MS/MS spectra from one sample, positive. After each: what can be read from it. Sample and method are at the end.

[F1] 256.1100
large, over 50%	238.0992 [C13H17ClNO+]
medium, 10 to 50%	131.0732 [C9H9N+•] 139.0310 [C8H8Cl+] 166.0419 [C9H9ClN+] 167.0496 [C9H10ClN+•] 215.0366 233.0474
small, up to 10%	55.0550 [C4H7+] 71.0736 72.0814 [C4H10N+] 151.0204 256.1085 [C13H19ClNO2+ precursor]
Annotation?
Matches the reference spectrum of Radafaxine. Formula C13H18ClNO2, ion [M+H]+, structure CC1NC(C)(C)COC1(O)c1cccc(Cl)c1. tR 176 s.

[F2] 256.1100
large, over 50%	238.0992 [C13H17ClNO+]
medium, 10 to 50%	131.0731 [C9H9N+•] 139.0310 [C8H8Cl+] 166.0419 [C9H9ClN+] 167.0496 [C9H10ClN+•]
small, up to 10%	72.0814 [C4H10N+] 215.0365 233.0473 256.1095 [C13H19ClNO2+ precursor]
What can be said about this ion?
Level 2: Radafaxine | C13H18ClNO2 | [M+H]+ | CC1NC(C)(C)COC1(O)c1cccc(Cl)c1. tR 176 s.

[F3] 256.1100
large, over 50%	238.0992 [C13H17ClNO+]
medium, 10 to 50%	131.0731 [C9H9N+•] 139.0310 [C8H8Cl+] 166.0418 [C9H9ClN+] 167.0496 [C9H10ClN+•] 215.0365 233.0472
small, up to 10%	55.0550 [C4H7+] 72.0814 [C4H10N+] 72.9378 90.9482 151.0205 256.1089 [C13H19ClNO2+ precursor]
What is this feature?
Tentative: Radafaxine (C13H18ClNO2, [M+H]+), CC1NC(C)(C)COC1(O)c1cccc(Cl)c1, or a close isomer. tR 175 s.

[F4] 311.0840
large, over 50%	156.0767 [C6H10N3O2+] 311.0815 [C12H15N4O4S+ precursor]
medium, 10 to 50%	67.0549 [C5H7+] 69.0341 [C4H5O+] 71.0498 [C4H7O+] 79.0548 [C6H7+] 81.0704 [C6H9+] 85.0653 [C5H9O+] 92.0499 [C6H6N+] 93.0703 [C7H9+] 95.0859 [C7H11+] 99.0444 [C5H7O2+] 99.0808 [C6H11O+] 105.0702 [C8H9+] 107.0858 [C8H11+] 108.0447 [C6H6NO+] 109.0651 [C7H9O+] 109.1013 [C8H13+] 119.0858 [C9H11+] 121.1013 [C9H13+] 123.0805 [C8H11O+] 125.0962 [C8H13O+] 127.1119 133.1013 [C10H13+] 137.0961 [C9H13O+] 147.1169 149.0960 [C10H13O+] 155.1064 [C9H15O2+] 156.0114 [C6H6NO2S+] 175.1479 189.1273 [C11H15N3+•] 193.1588 211.1692 225.1118 [C10H15N3O3+•] 275.2000 293.2104
What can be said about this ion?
Sulfadimethoxine, COc1cc(NS(=O)(=O)c2ccc(N)cc2)nc(OC)n1 or a close isomer (C12H14N4O4S, [M+H]+). (p = 0.95). tR 241 s.
Candidates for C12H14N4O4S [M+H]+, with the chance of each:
43% Sulfadimethoxine, COc1cc(NS(=O)(=O)c2ccc(N)cc2)nc(OC)n1
9% Sulfadoxine, COc1ncnc(NS(=O)(=O)c2ccc(N)cc2)c1OC
7% sulphamoprine, COc1cc(OC)nc(NS(=O)(=O)c2ccc(N)cc2)n1
41% other

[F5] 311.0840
large, over 50%	156.0768 [C6H10N3O2+] 311.0814 [C12H15N4O4S+ precursor]
medium, 10 to 50%	67.0549 [C5H7+] 69.0341 [C4H5O+] 71.0498 [C4H7O+] 79.0548 [C6H7+] 81.0704 [C6H9+] 91.0546 [C7H7+] 93.0703 [C7H9+] 95.0495 [C6H7O+] 95.0859 [C7H11+] 97.0652 [C6H9O+] 99.0444 [C5H7O2+] 99.0808 [C6H11O+] 105.0702 [C8H9+] 107.0858 [C8H11+] 108.0447 [C6H6NO+] 109.0651 [C7H9O+] 109.1015 [C8H13+] 119.0858 [C9H11+] 123.0806 [C8H11O+] 125.0962 [C8H13O+] 127.0755 [C7H11O2+] 127.1118 133.1012 [C10H13+] 137.0962 [C9H13O+] 147.1168 149.0961 [C10H13O+] 155.1066 [C9H15O2+] 156.0114 [C6H6NO2S+] 165.1274 [C9H15N3+•] 193.1585 225.1119 [C10H15N3O3+•] 275.2000 293.1744 293.2105
Best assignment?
Sulfadimethoxine, COc1cc(NS(=O)(=O)c2ccc(N)cc2)nc(OC)n1 or a close isomer (C12H14N4O4S, [M+H]+). (p = 0.95). tR 241 s.
Candidates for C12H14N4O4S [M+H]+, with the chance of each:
43% Sulfadimethoxine, COc1cc(NS(=O)(=O)c2ccc(N)cc2)nc(OC)n1
9% Sulfadoxine, COc1ncnc(NS(=O)(=O)c2ccc(N)cc2)c1OC
7% sulphamoprine, COc1cc(OC)nc(NS(=O)(=O)c2ccc(N)cc2)n1
41% other

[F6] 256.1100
large, over 50%	238.0992 [C13H17ClNO+]
medium, 10 to 50%	131.0731 [C9H9N+•] 139.0310 [C8H8Cl+] 166.0419 [C9H9ClN+] 167.0496 [C9H10ClN+•] 215.0366 233.0472
small, up to 10%	55.0550 [C4H7+] 70.9586 71.0736 72.0815 [C4H10N+] 72.9378 90.9482 151.0206 184.0523 [C9H11ClNO+] 256.1088 [C13H19ClNO2+ precursor]
What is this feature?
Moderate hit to Radafaxine, CC1NC(C)(C)COC1(O)c1cccc(Cl)c1; C13H18ClNO2 as [M+H]+. The formula is firmer than the structure. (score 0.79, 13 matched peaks). tR 175 s.

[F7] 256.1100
large, over 50%	238.0992 [C13H17ClNO+]
medium, 10 to 50%	131.0731 [C9H9N+•] 139.0310 [C8H8Cl+] 166.0421 [C9H9ClN+] 167.0497 [C9H10ClN+•]
small, up to 10%	55.0550 [C4H7+] 71.0737 72.0814 [C4H10N+] 167.0269 [C9H8ClO+] 256.1093 [C13H19ClNO2+ precursor]
Identity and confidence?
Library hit: Radafaxine; C13H18ClNO2; [M+H]+; CC1NC(C)(C)COC1(O)c1cccc(Cl)c1. tR 180 s.

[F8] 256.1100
large, over 50%	238.0990 [C13H17ClNO+]
medium, 10 to 50%	81.0705 99.0447 131.0731 [C9H9N+•] 139.0312 [C8H8Cl+] 166.0419 [C9H9ClN+] 167.0490 [C9H10ClN+•] 238.1508
small, up to 10%	55.0551 [C4H7+] 57.0705 67.0549 69.0706 72.0815 [C4H10N+] 79.0552 93.0705 95.0493 95.0860 97.0654 100.0479 103.0545 [C8H7+] 107.0497 109.0652 133.1022 141.0910 182.0524 184.0526 [C9H11ClNO+] 215.0365 220.1405 238.1223 239.1281
What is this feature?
Level 3: C13H18ClNO2 | [M+H]+ | Radafaxine or isomer | CC1NC(C)(C)COC1(O)c1cccc(Cl)c1. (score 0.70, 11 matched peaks). tR 182 s.

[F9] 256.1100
large, over 50%	238.0988 [C13H17ClNO+]
medium, 10 to 50%	81.0705 131.0731 [C9H9N+•] 139.0309 [C8H8Cl+] 166.0420 [C9H9ClN+] 167.0496 [C9H10ClN+•] 256.1063
small, up to 10%	55.0551 [C4H7+] 57.0708 69.0706 71.0497 72.0814 [C4H10N+] 83.0861 93.0701 95.0494 95.0860 97.0654 99.0444 107.0495 109.0650 184.0525 [C9H11ClNO+] 215.0376 238.1508
Identity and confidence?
Level 3: C13H18ClNO2 | [M+H]+ | Radafaxine or isomer | CC1NC(C)(C)COC1(O)c1cccc(Cl)c1 Ambiguous: hydroxybupropion (CC(NC(C)(C)CO)C(=O)c1cccc(Cl)c1) fits too. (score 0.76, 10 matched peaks). tR 181 s.

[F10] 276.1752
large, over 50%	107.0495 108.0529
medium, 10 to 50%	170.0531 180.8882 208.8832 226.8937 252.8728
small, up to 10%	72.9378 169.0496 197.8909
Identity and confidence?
No confident match or formula. tR 213 s.

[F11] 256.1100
large, over 50%	238.0992 [C13H17ClNO+]
medium, 10 to 50%	131.0733 [C9H9N+•] 139.0311 [C8H8Cl+] 166.0419 [C9H9ClN+] 167.0497 [C9H10ClN+•] 256.1069
small, up to 10%	55.0551 [C4H7+] 72.0815 [C4H10N+] 81.0706 95.0860 99.0449 103.0547 [C8H7+] 238.1508
Annotation?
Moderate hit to Radafaxine, CC1NC(C)(C)COC1(O)c1cccc(Cl)c1; C13H18ClNO2 as [M+H]+. The formula is firmer than the structure. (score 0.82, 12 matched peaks). tR 181 s.

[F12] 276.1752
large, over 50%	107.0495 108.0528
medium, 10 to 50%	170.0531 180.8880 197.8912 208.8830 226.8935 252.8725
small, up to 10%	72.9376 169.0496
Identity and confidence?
No confident match or formula. tR 215 s.

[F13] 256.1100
large, over 50%	238.0992 [C13H17ClNO+]
medium, 10 to 50%	131.0731 [C9H9N+•] 139.0310 [C8H8Cl+] 166.0419 [C9H9ClN+] 167.0495 [C9H10ClN+•]
small, up to 10%	55.0550 [C4H7+] 71.0736 72.0814 [C4H10N+] 256.1091 [C13H19ClNO2+ precursor]
What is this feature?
[M+H]+ of Radafaxine (C13H18ClNO2); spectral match. CC1NC(C)(C)COC1(O)c1cccc(Cl)c1. tR 177 s.

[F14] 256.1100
large, over 50%	238.0992 [C13H17ClNO+]
medium, 10 to 50%	131.0731 [C9H9N+•] 139.0309 [C8H8Cl+] 166.0419 [C9H9ClN+] 167.0496 [C9H10ClN+•] 215.0365 233.0472
small, up to 10%	55.0550 [C4H7+] 70.9585 71.0736 72.0814 [C4H10N+] 72.9378 90.9481 151.0205 256.1076 [C13H19ClNO2+ precursor]
Annotation?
[M+H]+ of C13H18ClNO2. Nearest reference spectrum Radafaxine, CC1NC(C)(C)COC1(O)c1cccc(Cl)c1; the fit is partial, so an isomer is as likely. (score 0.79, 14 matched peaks). tR 174 s.

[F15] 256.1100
large, over 50%	238.0992 [C13H17ClNO+]
medium, 10 to 50%	131.0731 [C9H9N+•] 139.0310 [C8H8Cl+] 166.0419 [C9H9ClN+] 167.0497 [C9H10ClN+•]
small, up to 10%	72.0814 [C4H10N+] 256.1093 [C13H19ClNO2+ precursor]
What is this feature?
Putatively Radafaxine (C13H18ClNO2, [M+H]+): C1(C)NC(C)(C)COC1(O)c1cccc(Cl)c1. tR 178 s.

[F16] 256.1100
large, over 50%	238.0992 [C13H17ClNO+]
medium, 10 to 50%	131.0731 [C9H9N+•] 139.0310 [C8H8Cl+] 166.0419 [C9H9ClN+] 167.0496 [C9H10ClN+•]
small, up to 10%	71.0736 72.0814 [C4H10N+] 184.0525 [C9H11ClNO+] 256.1097 [C13H19ClNO2+ precursor]
What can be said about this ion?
Radafaxine, C13H18ClNO2, [M+H]+, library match (level 2). SMILES CC1NC(C)(C)COC1(O)c1cccc(Cl)c1. tR 178 s.

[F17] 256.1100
large, over 50%	238.0992 [C13H17ClNO+]
medium, 10 to 50%	131.0733 [C9H9N+•] 139.0312 [C8H8Cl+] 166.0417 [C9H9ClN+] 167.0496 [C9H10ClN+•] 256.1089 [C13H19ClNO2+ precursor]
small, up to 10%	55.0551 [C4H7+] 71.0736 72.0815 [C4H10N+] 167.0261 [C9H8ClO+] 184.0529 [C9H11ClNO+]
Best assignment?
Level 2: Radafaxine | C13H18ClNO2 | [M+H]+ | Clc1cccc(C2(O)OCC(C)(C)NC2C)c1. tR 180 s.

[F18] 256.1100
large, over 50%	238.0992 [C13H17ClNO+]
medium, 10 to 50%	131.0732 [C9H9N+•] 139.0310 [C8H8Cl+] 166.0419 [C9H9ClN+] 167.0497 [C9H10ClN+•]
small, up to 10%	71.0736 72.0814 [C4H10N+] 256.1093 [C13H19ClNO2+ precursor]
What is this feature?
[M+H]+, C13H18ClNO2, CC1NC(C)(C)COC1(O)c1cccc(Cl)c1, Radafaxine [level 2]. tR 179 s.

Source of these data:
Source given for the study: chemicals
Mass spectrometer: Q Exactive Plus
Material: hydroxybupropion
Time: 2880 min
Dose: 0.0001 uM
Setting: Metal surface
Dataset: Swabbing Project Massive Documents data
Tags: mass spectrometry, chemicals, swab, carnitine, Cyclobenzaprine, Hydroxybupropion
